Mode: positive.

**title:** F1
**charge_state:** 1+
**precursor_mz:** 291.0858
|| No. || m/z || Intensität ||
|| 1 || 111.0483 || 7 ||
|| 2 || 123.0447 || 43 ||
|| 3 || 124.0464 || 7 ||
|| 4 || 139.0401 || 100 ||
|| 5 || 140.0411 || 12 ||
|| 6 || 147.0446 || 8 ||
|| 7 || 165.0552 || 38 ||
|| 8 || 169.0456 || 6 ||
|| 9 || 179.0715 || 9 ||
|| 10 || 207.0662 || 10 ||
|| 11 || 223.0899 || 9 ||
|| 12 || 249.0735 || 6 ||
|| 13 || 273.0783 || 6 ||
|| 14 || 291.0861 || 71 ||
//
Tentative: epicatechin (C15H14O6, [M+H]+), Oc1cc(O)c2c(c1)OC(c1ccc(O)c(O)c1)C(O)C2, or a close isomer. The isomer 3`,4,4`,5,7-Pentahydroxyflavan (Oc1cc(O)c2c(c1)OC(c1ccc(O)c(O)c1)CC2O) fits about as well. Retention time: 2.0 min.
Peak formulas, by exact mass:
123.0447: C7H7O2+
139.0401: C7H7O3+
147.0446: C9H7O2+
165.0552: C9H9O3+
179.0715: C10H11O3+
207.0662: C11H11O4+
249.0735: C13H13O5+
273.0783: C15H13O5+
291.0861: C15H15O6+ (precursor)

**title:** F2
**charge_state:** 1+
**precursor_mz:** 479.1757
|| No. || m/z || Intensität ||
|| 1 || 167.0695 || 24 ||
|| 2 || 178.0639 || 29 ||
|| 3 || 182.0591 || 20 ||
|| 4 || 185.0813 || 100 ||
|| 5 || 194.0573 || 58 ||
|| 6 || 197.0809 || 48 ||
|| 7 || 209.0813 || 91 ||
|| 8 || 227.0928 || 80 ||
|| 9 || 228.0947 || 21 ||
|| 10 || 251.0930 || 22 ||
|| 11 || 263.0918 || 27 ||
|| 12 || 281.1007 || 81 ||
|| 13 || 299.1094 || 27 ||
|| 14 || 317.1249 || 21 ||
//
Level 3: C20H30O13 | [M+H]+ | Kelampayoside A or isomer | c1(OC)cc(OC2OC(COC3OCC(O)(CO)C3O)C(O)C(O)C2O)cc(OC)c1OC Ambiguous: 2-[(3,4,5-trihydroxyoxan-2-yl)oxymethyl]-6-(3,4,5-trimethoxyphenoxy)oxane-3,4,5-triol (COc1cc(OC2OC(COC3OCC(O)C(O)C3O)C(O)C(O)C2O)cc(OC)c1OC) fits too. Retention time: 2.3 min.
Peak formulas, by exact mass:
167.0695: C9H11O3+
185.0813: C9H13O4+
197.0809: C10H13O4+
209.0813: C11H13O4+
227.0928: C11H15O5+
251.0930: C13H15O5+
263.0918: C14H15O5+
281.1007: C14H17O6+
299.1094: C14H19O7+

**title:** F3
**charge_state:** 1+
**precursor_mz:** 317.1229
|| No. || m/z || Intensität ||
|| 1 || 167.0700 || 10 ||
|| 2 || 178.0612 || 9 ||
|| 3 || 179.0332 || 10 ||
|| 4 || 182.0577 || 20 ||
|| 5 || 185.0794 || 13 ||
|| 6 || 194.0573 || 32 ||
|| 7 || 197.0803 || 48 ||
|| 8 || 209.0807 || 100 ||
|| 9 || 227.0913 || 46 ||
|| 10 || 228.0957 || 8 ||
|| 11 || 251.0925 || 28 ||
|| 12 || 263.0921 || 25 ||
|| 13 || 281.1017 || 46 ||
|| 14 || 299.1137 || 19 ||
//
Composition C14H21O8+; not identified further. Possibly formed in the source. Confidence 1.00. Retention time: 2.3 min.
Peak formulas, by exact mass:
167.0700: C9H11O3+
185.0794: C9H13O4+
197.0803: C10H13O4+
209.0807: C11H13O4+
227.0913: C11H15O5+
251.0925: C13H15O5+
263.0921: C14H15O5+
281.1017: C14H17O6+
299.1137: C14H19O7+

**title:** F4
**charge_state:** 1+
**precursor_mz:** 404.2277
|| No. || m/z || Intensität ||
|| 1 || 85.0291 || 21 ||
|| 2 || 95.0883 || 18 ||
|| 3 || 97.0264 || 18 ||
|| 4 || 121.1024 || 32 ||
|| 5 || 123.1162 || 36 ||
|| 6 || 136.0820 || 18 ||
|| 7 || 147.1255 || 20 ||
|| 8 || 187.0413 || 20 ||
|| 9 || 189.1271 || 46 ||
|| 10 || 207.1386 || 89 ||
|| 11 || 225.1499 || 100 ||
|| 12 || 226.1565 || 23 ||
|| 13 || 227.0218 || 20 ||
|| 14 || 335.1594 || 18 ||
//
Composition C19H34NO8+; not identified further. Confidence 0.92. Retention time: 2.4 min.
Peak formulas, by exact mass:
85.0291: C4H5O2+
121.1024: C9H13+
123.1162: C9H15+
189.1271: C13H17O+
207.1386: C13H19O2+
225.1499: C13H21O3+

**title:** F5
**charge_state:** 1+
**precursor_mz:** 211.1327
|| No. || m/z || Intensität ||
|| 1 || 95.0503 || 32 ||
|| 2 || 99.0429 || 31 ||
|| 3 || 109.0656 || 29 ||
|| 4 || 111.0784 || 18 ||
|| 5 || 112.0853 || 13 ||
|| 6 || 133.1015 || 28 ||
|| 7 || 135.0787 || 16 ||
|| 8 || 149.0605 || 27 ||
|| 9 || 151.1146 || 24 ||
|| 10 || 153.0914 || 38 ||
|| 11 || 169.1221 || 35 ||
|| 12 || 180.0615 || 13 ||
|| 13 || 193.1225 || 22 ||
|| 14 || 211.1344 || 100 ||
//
Composition C12H19O3+; not identified further. Confidence 0.98. Retention time: 2.4 min.
Peak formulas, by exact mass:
95.0503: C6H7O+
99.0429: C5H7O2+
109.0656: C7H9O+
133.1015: C10H13+
135.0787: C9H11O+
149.0605: C9H9O2+
153.0914: C9H13O2+
169.1221: C10H17O2+
193.1225: C12H17O2+
211.1344: C12H19O3+ (precursor)

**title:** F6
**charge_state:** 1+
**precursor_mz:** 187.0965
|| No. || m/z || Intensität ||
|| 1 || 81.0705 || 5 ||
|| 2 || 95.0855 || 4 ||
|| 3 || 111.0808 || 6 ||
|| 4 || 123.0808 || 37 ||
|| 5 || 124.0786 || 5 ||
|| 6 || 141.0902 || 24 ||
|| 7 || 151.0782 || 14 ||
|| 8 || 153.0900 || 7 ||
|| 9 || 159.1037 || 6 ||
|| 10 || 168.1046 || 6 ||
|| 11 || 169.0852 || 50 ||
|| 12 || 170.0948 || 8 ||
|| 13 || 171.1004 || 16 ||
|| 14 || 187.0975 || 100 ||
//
Composition C9H15O4+; not identified further. Confidence 0.98. Retention time: 2.4 min.
Peak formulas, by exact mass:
81.0705: C6H9+
95.0855: C7H11+
111.0808: C7H11O+
123.0808: C8H11O+
141.0902: C8H13O2+
169.0852: C9H13O3+
187.0975: C9H15O4+ (precursor)

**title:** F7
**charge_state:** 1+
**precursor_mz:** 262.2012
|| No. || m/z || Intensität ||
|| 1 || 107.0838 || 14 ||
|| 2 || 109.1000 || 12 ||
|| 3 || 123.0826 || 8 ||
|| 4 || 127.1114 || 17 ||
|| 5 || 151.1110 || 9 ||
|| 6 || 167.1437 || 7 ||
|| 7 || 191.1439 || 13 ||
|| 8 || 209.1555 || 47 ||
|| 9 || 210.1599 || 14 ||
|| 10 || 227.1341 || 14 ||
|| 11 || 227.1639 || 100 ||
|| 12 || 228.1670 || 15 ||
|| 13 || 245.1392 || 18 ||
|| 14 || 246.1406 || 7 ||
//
Ion C13H28NO4+, likely [M+NH4]+ of C13H24O4; structure open. Confidence 0.94. Retention time: 2.9 min.
Peak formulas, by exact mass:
107.0838: C8H11+
109.1000: C8H13+
127.1114: C8H15O+
151.1110: C10H15O+
167.1437: C11H19O+
191.1439: C13H19O+
209.1555: C13H21O2+
227.1639: C13H23O3+

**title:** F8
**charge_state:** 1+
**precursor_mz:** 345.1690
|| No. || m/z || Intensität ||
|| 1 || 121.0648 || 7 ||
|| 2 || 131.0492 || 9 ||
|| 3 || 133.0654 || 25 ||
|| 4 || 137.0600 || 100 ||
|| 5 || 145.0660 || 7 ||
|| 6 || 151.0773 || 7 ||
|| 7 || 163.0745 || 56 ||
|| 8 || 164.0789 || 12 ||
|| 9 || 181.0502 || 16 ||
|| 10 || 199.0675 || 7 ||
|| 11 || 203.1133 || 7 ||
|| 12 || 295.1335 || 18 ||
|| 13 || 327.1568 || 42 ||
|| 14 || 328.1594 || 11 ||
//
Composition C20H25O5+; not identified further. Class: Dibenzylbutane lignans. Confidence 1.00. Retention time: 3.0 min.
Peak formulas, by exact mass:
121.0648: C8H9O+
131.0492: C9H7O+
133.0654: C9H9O+
137.0600: C8H9O2+
145.0660: C10H9O+
151.0773: C9H11O2+
163.0745: C10H11O2+
181.0502: C9H9O4+
295.1335: C19H19O3+
327.1568: C20H23O4+

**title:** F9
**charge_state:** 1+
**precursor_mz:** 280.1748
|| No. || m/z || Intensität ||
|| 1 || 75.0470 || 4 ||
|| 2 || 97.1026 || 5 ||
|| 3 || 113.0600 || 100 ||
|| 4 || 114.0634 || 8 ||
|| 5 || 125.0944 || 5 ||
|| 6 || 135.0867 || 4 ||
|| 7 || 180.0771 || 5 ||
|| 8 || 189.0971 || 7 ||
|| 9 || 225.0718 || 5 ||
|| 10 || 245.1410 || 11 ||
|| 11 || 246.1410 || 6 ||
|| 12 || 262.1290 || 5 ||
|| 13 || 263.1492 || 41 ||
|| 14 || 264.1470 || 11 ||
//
Ion C12H26NO6+, likely [M+NH4]+ of C12H22O6; structure open. Confidence 0.94. Retention time: 3.0 min.
Peak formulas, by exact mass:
97.1026: C7H13+
113.0600: C6H9O2+
125.0944: C8H13O+
245.1410: C12H21O5+
263.1492: C12H23O6+
264.1470: C11H22NO6+
Chance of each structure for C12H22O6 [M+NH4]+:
C=C(C)C(=O)OCCOCCOCCOCCO: 15%
CC=CC(=O)OCCOCCOCCOCCO: 8%
O=C(OCCOCCOCCOCCO)C1CC1 (in silico): 5%
CC(=O)CCCC(=O)OCCOCCOCCO (in silico): 3%
not listed: 69%

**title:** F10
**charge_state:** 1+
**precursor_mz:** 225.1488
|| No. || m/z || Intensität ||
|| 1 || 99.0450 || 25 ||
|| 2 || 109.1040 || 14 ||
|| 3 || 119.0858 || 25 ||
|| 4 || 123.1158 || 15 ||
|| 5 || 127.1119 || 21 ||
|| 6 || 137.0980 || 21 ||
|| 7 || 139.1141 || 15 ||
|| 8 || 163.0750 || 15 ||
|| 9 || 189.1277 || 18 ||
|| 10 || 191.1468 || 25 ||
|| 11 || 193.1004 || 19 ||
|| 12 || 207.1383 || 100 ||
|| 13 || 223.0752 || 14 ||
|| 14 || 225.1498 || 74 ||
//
Composition C13H21O3+; not identified further. Confidence 0.98. Retention time: 3.1 min.
Peak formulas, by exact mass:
99.0450: C5H7O2+
119.0858: C9H11+
123.1158: C9H15+
127.1119: C8H15O+
137.0980: C9H13O+
163.0750: C10H11O2+
189.1277: C13H17O+
207.1383: C13H19O2+
225.1498: C13H21O3+ (precursor)

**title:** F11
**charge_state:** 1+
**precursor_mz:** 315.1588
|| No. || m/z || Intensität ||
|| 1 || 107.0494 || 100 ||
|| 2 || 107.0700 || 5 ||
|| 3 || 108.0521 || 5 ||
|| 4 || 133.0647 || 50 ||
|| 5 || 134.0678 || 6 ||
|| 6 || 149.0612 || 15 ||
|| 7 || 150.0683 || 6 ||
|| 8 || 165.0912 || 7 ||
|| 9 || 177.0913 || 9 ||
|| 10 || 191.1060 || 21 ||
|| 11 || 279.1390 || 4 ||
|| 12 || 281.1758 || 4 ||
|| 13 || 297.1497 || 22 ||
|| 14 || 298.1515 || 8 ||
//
Composition C19H23O4+; not identified further. Confidence 1.00. Retention time: 3.2 min.
Peak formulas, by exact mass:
107.0494: C7H7O+
107.0700: C4H11O3+
133.0647: C9H9O+
149.0612: C9H9O2+
165.0912: C10H13O2+
177.0913: C11H13O2+
191.1060: C12H15O2+
297.1497: C19H21O3+

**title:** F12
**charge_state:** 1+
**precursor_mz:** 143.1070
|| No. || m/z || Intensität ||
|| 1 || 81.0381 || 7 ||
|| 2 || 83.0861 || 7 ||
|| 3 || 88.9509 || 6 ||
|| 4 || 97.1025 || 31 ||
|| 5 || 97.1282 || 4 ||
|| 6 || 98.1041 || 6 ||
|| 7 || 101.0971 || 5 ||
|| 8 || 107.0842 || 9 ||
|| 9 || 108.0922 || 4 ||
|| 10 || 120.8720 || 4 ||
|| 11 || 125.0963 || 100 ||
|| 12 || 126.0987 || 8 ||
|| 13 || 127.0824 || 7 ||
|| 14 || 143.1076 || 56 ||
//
Ion C8H15O2+, likely [M+H]+ of C8H14O2; structure open. Confidence 0.97. Retention time: 3.4 min.
Peak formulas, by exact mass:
83.0861: C6H11+
97.1025: C7H13+
101.0971: C6H13O+
107.0842: C8H11+
125.0963: C8H13O+
143.1076: C8H15O2+ (precursor)
Chance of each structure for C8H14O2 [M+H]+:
CCCC1CCCC(=O)O1: 21%
gamma-Octanolactone, CCCCC1CCC(=O)O1: 12%
not listed: 67%

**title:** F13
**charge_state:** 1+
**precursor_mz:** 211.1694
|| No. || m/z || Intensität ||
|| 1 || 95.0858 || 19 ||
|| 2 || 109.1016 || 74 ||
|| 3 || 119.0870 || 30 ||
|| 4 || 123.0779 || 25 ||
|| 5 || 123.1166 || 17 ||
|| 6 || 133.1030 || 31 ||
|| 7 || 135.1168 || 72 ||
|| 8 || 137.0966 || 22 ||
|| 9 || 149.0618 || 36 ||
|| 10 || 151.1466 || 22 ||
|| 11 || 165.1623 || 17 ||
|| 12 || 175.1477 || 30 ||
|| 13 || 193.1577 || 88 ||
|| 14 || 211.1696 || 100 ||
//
Composition C13H23O2+; not identified further. Confidence 1.00. Retention time: 3.6 min.
Peak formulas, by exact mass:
95.0858: C7H11+
109.1016: C8H13+
123.1166: C9H15+
133.1030: C10H13+
135.1168: C10H15+
137.0966: C9H13O+
151.1466: C11H19+
165.1623: C12H21+
175.1477: C13H19+
193.1577: C13H21O+
211.1696: C13H23O2+ (precursor)

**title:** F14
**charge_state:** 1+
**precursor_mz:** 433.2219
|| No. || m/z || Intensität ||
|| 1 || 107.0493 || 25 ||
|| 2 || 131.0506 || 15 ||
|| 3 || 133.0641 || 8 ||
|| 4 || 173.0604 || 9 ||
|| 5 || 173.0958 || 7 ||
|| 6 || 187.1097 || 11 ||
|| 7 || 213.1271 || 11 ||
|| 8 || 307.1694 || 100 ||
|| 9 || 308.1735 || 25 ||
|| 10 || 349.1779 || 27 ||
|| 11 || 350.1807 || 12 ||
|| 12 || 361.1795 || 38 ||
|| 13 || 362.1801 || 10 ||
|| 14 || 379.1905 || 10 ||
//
Ion C24H33O7+, likely [M+H]+ of C24H32O7; structure open. Confidence 0.97. Retention time: 3.6 min.
Peak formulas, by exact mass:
107.0493: C7H7O+
131.0506: C9H7O+
133.0641: C9H9O+
173.0604: C11H9O2+
173.0958: C12H13O+
187.1097: C13H15O+
213.1271: C15H17O+
307.1694: C21H23O2+
349.1779: C23H25O3+
361.1795: C24H25O3+
379.1905: C24H27O4+

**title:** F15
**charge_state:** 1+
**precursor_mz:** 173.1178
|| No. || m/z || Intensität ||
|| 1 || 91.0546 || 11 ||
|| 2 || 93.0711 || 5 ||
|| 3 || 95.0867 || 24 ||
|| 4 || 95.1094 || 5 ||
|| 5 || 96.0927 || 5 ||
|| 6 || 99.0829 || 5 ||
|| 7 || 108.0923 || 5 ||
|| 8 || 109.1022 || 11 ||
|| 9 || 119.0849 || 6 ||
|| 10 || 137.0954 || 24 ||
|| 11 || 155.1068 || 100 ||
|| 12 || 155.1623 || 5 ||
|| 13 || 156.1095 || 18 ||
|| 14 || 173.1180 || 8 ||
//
Ion C9H17O3+, likely [M+H]+ of C9H16O3; structure open. Confidence 0.95. Retention time: 3.7 min.
Peak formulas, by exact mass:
91.0546: C7H7+
93.0711: C7H9+
95.0867: C7H11+
109.1022: C8H13+
119.0849: C9H11+
137.0954: C9H13O+
155.1068: C9H15O2+
173.1180: C9H17O3+ (precursor)
Chance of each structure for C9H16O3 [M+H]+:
4-oxononanoic acid, CCCCCC(=O)CCC(=O)O: 20%
6-(2-hydroxybutyl)oxan-2-one, CCC(O)CC1CCCC(=O)O1: 6%
not listed: 74%

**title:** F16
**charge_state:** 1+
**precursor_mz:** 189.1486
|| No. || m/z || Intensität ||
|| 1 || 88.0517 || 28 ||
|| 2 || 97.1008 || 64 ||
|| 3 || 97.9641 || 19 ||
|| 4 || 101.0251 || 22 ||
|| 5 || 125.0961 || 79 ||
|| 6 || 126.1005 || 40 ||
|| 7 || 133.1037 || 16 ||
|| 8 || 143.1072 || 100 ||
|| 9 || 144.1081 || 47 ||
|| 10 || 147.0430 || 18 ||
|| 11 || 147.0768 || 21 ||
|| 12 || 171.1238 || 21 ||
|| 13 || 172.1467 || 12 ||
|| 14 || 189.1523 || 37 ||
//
Ion C10H21O3+, likely [M+H]+ of C10H20O3; structure open. Confidence 0.91. Retention time: 4.0 min.
Peak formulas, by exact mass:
97.1008: C7H13+
125.0961: C8H13O+
143.1072: C8H15O2+
Chance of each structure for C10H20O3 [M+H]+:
ethyl 8-hydroxyoctanoate, CCOC(=O)CCCCCCCO: 44%
r-ethyl-3-hydroxyoctanoate, CCCCCC(O)CC(=O)OCC: 3%
not listed: 53%

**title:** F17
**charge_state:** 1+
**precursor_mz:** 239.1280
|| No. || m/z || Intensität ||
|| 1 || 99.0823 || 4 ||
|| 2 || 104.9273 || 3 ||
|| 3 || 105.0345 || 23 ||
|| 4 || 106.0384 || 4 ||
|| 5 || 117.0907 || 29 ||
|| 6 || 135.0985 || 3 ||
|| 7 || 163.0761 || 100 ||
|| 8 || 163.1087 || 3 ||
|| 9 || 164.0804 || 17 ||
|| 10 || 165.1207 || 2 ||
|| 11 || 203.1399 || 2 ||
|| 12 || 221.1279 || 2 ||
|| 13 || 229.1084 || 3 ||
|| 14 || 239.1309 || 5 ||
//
Ion C13H19O4+, likely [M+H]+ of C13H18O4; structure open. Confidence 0.96. Retention time: 4.1 min.
Peak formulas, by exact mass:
99.0823: C6H11O+
105.0345: C7H5O+
117.0907: C6H13O2+
163.0761: C10H11O2+
Chance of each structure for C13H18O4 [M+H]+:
1-(2-hydroxypropoxy)propan-2-yl benzoate, CC(O)COCC(C)OC(=O)c1ccccc1: 30%
3-(3-hydroxypropoxy)propyl benzoate, O=C(OCCCOCCCO)c1ccccc1: 12%
2-(2-hydroxypropoxy)propyl benzoate, CC(O)COC(C)COC(=O)c1ccccc1: 6%
1-(1-hydroxypropan-2-yloxy)propan-2-yl benzoate, CC(CO)OCC(C)OC(=O)c1ccccc1: 6%
2-(1-hydroxypropan-2-yloxy)propyl benzoate, CC(CO)OC(C)COC(=O)c1ccccc1: 3%
not listed: 43%

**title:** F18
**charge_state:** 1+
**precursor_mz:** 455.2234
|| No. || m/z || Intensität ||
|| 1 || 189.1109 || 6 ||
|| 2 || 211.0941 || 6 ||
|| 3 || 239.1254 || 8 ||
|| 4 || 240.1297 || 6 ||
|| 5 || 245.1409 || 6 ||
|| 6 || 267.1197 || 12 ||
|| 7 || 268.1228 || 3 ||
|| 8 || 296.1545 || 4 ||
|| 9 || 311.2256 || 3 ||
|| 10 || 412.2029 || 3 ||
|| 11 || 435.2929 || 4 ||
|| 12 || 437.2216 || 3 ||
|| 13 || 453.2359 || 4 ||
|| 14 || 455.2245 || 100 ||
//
Tentative composition C21H36NaO9+. Retention time: 4.3 min.
Peak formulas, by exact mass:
189.1109: C9H17O4+
245.1409: C12H21O5+
311.2256: C18H31O4+
455.2245: C21H36NaO9+ (precursor)

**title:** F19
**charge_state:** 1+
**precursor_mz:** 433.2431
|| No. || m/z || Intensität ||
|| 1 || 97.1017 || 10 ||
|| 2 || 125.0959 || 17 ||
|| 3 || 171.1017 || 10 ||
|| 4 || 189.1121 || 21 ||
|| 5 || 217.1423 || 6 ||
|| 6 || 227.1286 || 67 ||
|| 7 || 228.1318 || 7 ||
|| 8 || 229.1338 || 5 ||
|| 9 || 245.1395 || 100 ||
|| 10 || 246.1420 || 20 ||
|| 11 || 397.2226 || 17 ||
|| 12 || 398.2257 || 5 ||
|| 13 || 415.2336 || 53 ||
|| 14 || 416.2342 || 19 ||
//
Tentative composition C21H37O9+. Retention time: 4.3 min.
Peak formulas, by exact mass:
97.1017: C7H13+
125.0959: C8H13O+
171.1017: C9H15O3+
189.1121: C9H17O4+
217.1423: C11H21O4+
227.1286: C12H19O4+
245.1395: C12H21O5+
397.2226: C21H33O7+
415.2336: C21H35O8+

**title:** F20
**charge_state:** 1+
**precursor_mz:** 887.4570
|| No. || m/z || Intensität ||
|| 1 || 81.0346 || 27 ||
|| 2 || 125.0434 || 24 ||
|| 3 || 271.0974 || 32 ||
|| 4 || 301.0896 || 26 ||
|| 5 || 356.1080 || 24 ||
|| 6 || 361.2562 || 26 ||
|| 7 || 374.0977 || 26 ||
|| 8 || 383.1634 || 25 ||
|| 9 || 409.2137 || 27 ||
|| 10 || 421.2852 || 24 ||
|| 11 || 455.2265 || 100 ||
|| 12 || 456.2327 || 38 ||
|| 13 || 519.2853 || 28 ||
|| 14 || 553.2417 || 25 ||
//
Tentative composition C42H72NaO18+. Retention time: 4.3 min.
Peak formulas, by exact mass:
81.0346: C5H5O+
125.0434: C3H9O5+
519.2853: C25H43O11+
553.2417: C22H42NaO14+

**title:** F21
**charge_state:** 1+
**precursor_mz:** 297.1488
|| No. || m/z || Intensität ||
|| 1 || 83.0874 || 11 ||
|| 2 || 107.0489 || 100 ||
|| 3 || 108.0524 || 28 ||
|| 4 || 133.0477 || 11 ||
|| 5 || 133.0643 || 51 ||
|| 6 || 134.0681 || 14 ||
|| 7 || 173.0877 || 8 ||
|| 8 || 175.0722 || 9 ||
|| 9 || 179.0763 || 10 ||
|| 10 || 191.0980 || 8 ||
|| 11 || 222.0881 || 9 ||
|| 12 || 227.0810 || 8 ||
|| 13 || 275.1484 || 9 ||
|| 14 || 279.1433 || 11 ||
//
Composition C19H21O3+; not identified further. Confidence 0.96. Retention time: 4.4 min.
Peak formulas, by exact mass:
83.0874: C6H11+
107.0489: C7H7O+
133.0643: C9H9O+

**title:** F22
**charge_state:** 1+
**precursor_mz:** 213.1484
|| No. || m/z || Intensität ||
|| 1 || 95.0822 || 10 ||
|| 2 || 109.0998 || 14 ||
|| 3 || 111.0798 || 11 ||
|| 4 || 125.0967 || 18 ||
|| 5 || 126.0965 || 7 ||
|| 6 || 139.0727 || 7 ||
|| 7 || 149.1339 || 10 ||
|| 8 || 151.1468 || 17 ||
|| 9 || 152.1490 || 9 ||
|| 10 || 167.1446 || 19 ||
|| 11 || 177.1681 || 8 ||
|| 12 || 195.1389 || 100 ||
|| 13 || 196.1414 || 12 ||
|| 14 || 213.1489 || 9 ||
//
Ion C12H21O3+, likely [M+H]+ of C12H20O3; structure open. Confidence 0.93. Retention time: 4.9 min.
Peak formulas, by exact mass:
109.0998: C8H13+
111.0798: C7H11O+
125.0967: C8H13O+
149.1339: C11H17+
151.1468: C11H19+
167.1446: C11H19O+
195.1389: C12H19O2+
213.1489: C12H21O3+ (precursor)

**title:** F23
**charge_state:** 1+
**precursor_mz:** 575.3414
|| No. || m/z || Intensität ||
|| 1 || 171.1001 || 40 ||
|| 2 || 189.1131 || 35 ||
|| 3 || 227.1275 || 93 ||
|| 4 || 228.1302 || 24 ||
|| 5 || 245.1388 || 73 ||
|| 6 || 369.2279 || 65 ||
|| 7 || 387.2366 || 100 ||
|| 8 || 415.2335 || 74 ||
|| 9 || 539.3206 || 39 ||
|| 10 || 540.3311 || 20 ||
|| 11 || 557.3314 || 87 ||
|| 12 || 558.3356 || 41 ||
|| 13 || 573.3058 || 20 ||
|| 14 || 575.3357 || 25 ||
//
Ion C29H51O11+, likely [M+H]+ of C29H50O11; structure open. Class: Glycerolipids. Confidence 0.92. Retention time: 5.1 min.
Peak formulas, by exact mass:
171.1001: C9H15O3+
189.1131: C9H17O4+
227.1275: C12H19O4+
245.1388: C12H21O5+
369.2279: C20H33O6+
387.2366: C20H35O7+
415.2335: C21H35O8+
539.3206: C29H47O9+
557.3314: C29H49O10+

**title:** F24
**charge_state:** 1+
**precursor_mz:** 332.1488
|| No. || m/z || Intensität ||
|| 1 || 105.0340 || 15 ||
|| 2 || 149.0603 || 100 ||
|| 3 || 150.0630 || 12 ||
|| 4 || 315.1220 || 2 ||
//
Best structure, with high confidence: Diethylene glycol dibenzoate, O=C(OCCOCCOC(=O)c1ccccc1)c1ccccc1 (C18H18O5, [M+NH4]+). Confidence 0.97. Retention time: 5.4 min.
Peak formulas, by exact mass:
105.0340: C7H5O+ benzoyl
149.0603: C9H9O2+ (*CCOC(=O)c1ccccc1)
Chance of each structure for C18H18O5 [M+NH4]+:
Diethylene glycol dibenzoate, O=C(OCCOCCOC(=O)c1ccccc1)c1ccccc1: 97%
not listed: 3%

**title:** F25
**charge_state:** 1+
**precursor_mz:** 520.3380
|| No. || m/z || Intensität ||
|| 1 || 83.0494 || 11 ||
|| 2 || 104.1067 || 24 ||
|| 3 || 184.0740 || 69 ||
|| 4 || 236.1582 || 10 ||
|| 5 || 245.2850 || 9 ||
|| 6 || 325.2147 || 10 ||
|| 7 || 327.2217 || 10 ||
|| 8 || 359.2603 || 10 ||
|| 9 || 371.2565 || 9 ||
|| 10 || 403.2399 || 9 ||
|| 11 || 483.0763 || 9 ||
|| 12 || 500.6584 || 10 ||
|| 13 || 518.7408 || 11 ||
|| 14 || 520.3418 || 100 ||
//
[M+H]+ of LPC 18:2, C26H50NO7P (rule-based lipid annotation). Retention time: 5.7 min.
Peak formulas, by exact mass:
83.0494: C5H7O+
104.1067: C5H14NO+
325.2147: C15H34O5P+
359.2603: C23H35O3+
403.2399: C24H36O3P+
520.3418: C26H51NO7P+ (precursor)

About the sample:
Mass spectrometer: maXis
Run details: method: reverse phase C18, positive ESI, Maxis Impact II; run type: blank
Data set: Lululemon clothes study
